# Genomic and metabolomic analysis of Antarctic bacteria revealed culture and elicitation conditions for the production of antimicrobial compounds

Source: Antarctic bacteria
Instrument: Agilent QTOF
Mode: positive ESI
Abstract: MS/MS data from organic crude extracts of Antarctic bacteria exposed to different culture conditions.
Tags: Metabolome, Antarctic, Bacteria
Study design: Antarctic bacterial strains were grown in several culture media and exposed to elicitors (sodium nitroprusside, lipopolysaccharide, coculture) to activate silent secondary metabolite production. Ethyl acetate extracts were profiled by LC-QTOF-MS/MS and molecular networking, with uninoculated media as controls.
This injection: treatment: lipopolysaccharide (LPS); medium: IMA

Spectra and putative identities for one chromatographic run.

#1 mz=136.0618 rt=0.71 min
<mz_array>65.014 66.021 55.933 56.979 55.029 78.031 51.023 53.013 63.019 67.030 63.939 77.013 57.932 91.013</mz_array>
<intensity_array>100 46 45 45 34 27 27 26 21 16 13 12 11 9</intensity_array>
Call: Ion formula C5H6N5+; adduct and structure open.
Peaks:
m/z 77.013 C4HN2+ (loss of CH5N3)
m/z 67.030 C3H3N2+ (loss of C2H3N3)
m/z 65.014 C3HN2+ (loss of C2H5N3)
m/z 55.029 C2H3N2+ (loss of C3H3N3)
m/z 53.013 C2HN2+ (loss of C3H5N3)

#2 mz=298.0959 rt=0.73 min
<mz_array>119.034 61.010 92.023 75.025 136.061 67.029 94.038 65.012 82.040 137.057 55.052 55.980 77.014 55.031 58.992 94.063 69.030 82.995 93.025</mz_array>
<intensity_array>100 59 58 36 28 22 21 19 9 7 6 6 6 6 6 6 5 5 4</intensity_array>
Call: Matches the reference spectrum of 5'-methylthioadenosine. Formula C11H15N5O3S, ion [M+H]+, structure CSCC1OC(n2cnc3c(N)ncnc32)C(O)C1O.
Peaks:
m/z 136.061 C5H6N5+ protonated adenine
m/z 119.034 C5H3N4+ (loss of C6H13NO3S)
m/z 92.023 C4H2N3+
m/z 82.040 C3H4N3+
m/z 77.014 C4HN2+
m/z 75.025 C3H7S+
m/z 67.029 C3H3N2+
m/z 65.012 C3HN2+
m/z 61.010 C2H5S+

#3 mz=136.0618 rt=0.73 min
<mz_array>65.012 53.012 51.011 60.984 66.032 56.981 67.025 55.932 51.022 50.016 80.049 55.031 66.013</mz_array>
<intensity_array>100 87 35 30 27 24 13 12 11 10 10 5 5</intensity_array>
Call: Ion formula C5H6N5+; adduct and structure open.
Peaks:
m/z 65.012 C3HN2+ (loss of C2H5N3)
m/z 55.031 C2H3N2+ (loss of C3H3N3)
m/z 53.012 C2HN2+ (loss of C3H5N3)

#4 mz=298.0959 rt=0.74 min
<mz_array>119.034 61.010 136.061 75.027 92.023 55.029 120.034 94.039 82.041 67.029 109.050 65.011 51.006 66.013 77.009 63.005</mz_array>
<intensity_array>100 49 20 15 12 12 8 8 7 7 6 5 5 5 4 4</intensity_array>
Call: Formula C11H15N5O3S, ion [M+H]+. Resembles 5'-methylthioadenosine (CSCC1OC(n2cnc3c(N)ncnc32)C(O)C1O) but not peak for peak; possibly an isomer.
Peaks:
m/z 136.061 C5H6N5+ (loss of C6H10O3S)
m/z 119.034 C5H3N4+ (loss of C6H13NO3S)
m/z 109.050 C4H5N4+ (loss of C7H11NO3S)
m/z 94.039 C4H4N3+
m/z 92.023 C4H2N3+
m/z 75.027 C3H7S+
m/z 67.029 C3H3N2+
m/z 61.010 C2H5S+
m/z 55.029 C2H3N2+

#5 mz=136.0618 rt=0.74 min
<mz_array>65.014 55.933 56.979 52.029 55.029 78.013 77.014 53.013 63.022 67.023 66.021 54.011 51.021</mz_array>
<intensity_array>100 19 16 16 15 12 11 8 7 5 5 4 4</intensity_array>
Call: Ion formula C5H6N5+; adduct and structure open.
Peaks:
m/z 77.014 C4HN2+ (loss of CH5N3)
m/z 65.014 C3HN2+ (loss of C2H5N3)
m/z 55.029 C2H3N2+ (loss of C3H3N3)
m/z 53.013 C2HN2+ (loss of C3H5N3)

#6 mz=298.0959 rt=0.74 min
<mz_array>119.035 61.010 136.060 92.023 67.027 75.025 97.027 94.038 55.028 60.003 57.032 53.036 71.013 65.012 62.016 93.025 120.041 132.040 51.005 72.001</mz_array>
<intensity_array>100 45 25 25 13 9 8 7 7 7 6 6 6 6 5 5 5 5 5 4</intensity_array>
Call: [M+H]+ of C11H15N5O3S. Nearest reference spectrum 5'-methylthioadenosine, CSCC1OC(n2cnc3c(N)ncnc32)C(O)C1O; the fit is partial, so an isomer is as likely.
Peaks:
m/z 136.060 C5H6N5+ (loss of C6H10O3S)
m/z 119.035 C5H3N4+ (loss of C6H13NO3S)
m/z 92.023 C4H2N3+
m/z 75.025 C3H7S+
m/z 71.013 C3H3O2+
m/z 67.027 C3H3N2+
m/z 65.012 C3HN2+
m/z 61.010 C2H5S+
m/z 55.028 C2H3N2+

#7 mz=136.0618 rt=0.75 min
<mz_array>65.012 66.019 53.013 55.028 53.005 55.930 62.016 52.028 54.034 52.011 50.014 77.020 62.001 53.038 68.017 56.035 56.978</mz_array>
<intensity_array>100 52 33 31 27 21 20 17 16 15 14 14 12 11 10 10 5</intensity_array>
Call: Ion formula C5H6N5+; adduct and structure open.
Peaks:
m/z 65.012 C3HN2+ (loss of C2H5N3)
m/z 55.028 C2H3N2+ (loss of C3H3N3)
m/z 54.034 C3H4N+ (loss of C2H2N4)
m/z 53.013 C2HN2+ (loss of C3H5N3)

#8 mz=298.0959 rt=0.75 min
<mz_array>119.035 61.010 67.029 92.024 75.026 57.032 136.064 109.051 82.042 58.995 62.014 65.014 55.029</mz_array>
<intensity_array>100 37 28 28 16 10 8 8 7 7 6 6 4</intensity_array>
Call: Formula C11H15N5O3S, ion [M+H]+. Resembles 5'-methylthioadenosine (CSCC1OC(n2cnc3c(N)ncnc32)C(O)C1O) but not peak for peak; possibly an isomer.
Peaks:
m/z 119.035 C5H3N4+ (loss of C6H13NO3S)
m/z 109.051 C4H5N4+ (loss of C7H11NO3S)
m/z 92.024 C4H2N3+
m/z 75.026 C3H7S+
m/z 67.029 C3H3N2+
m/z 65.014 C3HN2+
m/z 61.010 C2H5S+
m/z 58.995 C2H3S+
m/z 55.029 C2H3N2+

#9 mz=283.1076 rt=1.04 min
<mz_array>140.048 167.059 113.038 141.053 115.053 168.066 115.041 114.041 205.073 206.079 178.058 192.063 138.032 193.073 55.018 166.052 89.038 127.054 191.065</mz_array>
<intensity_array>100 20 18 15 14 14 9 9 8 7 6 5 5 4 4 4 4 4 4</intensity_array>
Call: C16H15N2O3+; most likely C16H14N2O3 as [M+H]+. No structure assigned.
Peaks:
m/z 206.079 C11H12NO3+ (loss of C5H3N)
m/z 192.063 C10H10NO3+ (loss of C6H5N)
m/z 168.066 C8H10NO3+ (loss of C8H5N)
m/z 167.059 C11H7N2+ (loss of C5H8O3)
m/z 140.048 C10H6N+ (loss of C6H9NO3)
m/z 127.054 C10H7+ (loss of C6H8N2O3)
m/z 115.053 C9H7+ (loss of C7H8N2O3)
m/z 113.038 C9H5+ (loss of C7H10N2O3)
m/z 89.038 C7H5+ (loss of C9H10N2O3)
m/z 55.018 C3H3O+
Possible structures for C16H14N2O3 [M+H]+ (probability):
COC(=O)CCC(=O)c1nccc2c1[nH]c1ccccc12 (in silico) (0.06)
O=C(O)CCCC(=O)c1nccc2c1[nH]c1ccccc12 (in silico) (0.04)
other (0.90)

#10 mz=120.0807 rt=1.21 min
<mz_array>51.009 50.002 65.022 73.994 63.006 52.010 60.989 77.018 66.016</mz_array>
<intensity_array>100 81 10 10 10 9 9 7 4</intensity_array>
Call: Ion formula C8H10N+; adduct and structure open.
Peaks:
m/z 50.002 C3N+ (loss of C5H10)

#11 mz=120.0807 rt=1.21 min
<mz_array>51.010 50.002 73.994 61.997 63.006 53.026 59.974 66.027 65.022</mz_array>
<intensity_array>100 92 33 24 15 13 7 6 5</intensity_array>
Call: Ion formula C8H10N+; adduct and structure open.
Peaks:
m/z 50.002 C3N+ (loss of C5H10)

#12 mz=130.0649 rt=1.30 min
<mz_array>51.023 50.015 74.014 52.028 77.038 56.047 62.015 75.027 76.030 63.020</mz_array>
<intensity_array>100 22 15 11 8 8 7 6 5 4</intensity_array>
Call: [M+H]+, C9H7N, c1ccc2ncccc2c1, Quinoline [level 2].
Peaks:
m/z 77.038 C6H5+ phenyl
m/z 51.023 C4H3+ (loss of C5H5N)
